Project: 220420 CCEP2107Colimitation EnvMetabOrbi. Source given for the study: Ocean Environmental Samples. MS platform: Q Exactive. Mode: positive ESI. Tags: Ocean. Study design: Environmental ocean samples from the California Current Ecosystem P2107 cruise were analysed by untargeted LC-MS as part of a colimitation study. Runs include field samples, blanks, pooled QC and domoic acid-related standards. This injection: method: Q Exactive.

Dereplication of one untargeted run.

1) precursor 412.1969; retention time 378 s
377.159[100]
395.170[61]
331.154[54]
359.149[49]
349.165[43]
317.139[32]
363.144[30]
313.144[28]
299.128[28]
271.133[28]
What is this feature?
Likely formula C20H26O8 ([M+NH4]+, ion C20H30NO8+).
Peak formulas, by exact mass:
395.170 C20H27O8+
377.159 C20H25O7+
363.144 C19H23O7+
359.149 C20H23O6+
349.165 C19H25O6+
331.154 C19H23O5+
317.139 C18H21O5+
313.144 C19H21O4+
299.128 C18H19O4+
271.133 C17H19O3+

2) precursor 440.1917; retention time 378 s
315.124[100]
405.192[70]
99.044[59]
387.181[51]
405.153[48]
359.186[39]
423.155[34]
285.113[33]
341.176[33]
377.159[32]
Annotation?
Likely formula C21H26O9 ([M+NH4]+, ion C21H30NO9+).
Peak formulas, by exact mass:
377.159 C20H25O7+
315.124 C18H19O5+
99.044 C5H7O2+

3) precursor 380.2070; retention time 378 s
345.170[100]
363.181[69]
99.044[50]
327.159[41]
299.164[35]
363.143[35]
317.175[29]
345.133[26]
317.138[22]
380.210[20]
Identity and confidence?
Likely formula C20H26O6 ([M+NH4]+, ion C20H30NO6+).
Peak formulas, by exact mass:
380.210 precursor
363.181 C20H27O6+
345.170 C20H25O5+
327.159 C20H23O4+
317.175 C19H25O4+
317.138 C18H21O5+
299.164 C19H23O3+
99.044 C5H7O2+

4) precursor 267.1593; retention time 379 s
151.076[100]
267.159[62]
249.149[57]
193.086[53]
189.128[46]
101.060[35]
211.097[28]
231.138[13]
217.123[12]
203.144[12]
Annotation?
Ion formula C15H23O4+; adduct and structure open.
Peak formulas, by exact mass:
267.159 precursor
249.149 C15H21O3+
231.138 C15H19O2+
217.123 C14H17O2+
211.097 C11H15O4+
203.144 C14H19O+
193.086 C11H13O3+
189.128 C13H17O+
151.076 C9H11O2+
101.060 C5H9O2+

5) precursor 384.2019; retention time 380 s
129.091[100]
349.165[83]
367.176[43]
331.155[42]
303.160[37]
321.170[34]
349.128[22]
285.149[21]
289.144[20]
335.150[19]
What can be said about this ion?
Likely formula C19H26O7 ([M+NH4]+, ion C19H30NO7+).
Peak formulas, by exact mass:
367.176 C19H27O7+
349.165 C19H25O6+
335.150 C18H23O6+
331.155 C19H23O5+
321.170 C18H25O5+
303.160 C18H23O4+
289.144 C17H21O4+
285.149 C18H21O3+
129.091 C7H13O2+

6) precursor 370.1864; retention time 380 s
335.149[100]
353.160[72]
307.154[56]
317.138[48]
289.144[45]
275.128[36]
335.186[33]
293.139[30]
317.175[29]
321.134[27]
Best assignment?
Ion formula C18H28NO7+; adduct and structure open.
Peak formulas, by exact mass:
353.160 C18H25O7+
335.149 C18H23O6+
321.134 C17H21O6+
317.138 C18H21O5+
307.154 C17H23O5+
293.139 C16H21O5+
289.144 C17H21O4+
275.128 C16H19O4+

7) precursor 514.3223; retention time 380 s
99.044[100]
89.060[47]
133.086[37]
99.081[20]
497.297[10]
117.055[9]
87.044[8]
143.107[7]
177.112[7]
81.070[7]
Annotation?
Likely formula C23H44O11 ([M+NH4]+, ion C23H48NO11+).
Peak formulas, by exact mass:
497.297 C23H45O11+
177.112 C8H17O4+
143.107 C8H15O2+
117.055 C5H9O3+
99.081 C6H11O+
99.044 C5H7O2+
89.060 C4H9O2+
87.044 C4H7O2+
81.070 C6H9+

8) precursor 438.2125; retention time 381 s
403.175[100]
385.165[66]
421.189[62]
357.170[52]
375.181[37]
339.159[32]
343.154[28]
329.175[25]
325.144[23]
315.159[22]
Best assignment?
Likely formula C22H28O8 ([M+NH4]+, ion C22H32NO8+).
Peak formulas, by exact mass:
403.175 C22H27O7+
385.165 C22H25O6+
375.181 C21H27O6+
357.170 C21H25O5+
343.154 C20H23O5+
339.159 C21H23O4+
329.175 C20H25O4+
325.144 C20H21O4+
315.159 C19H23O4+
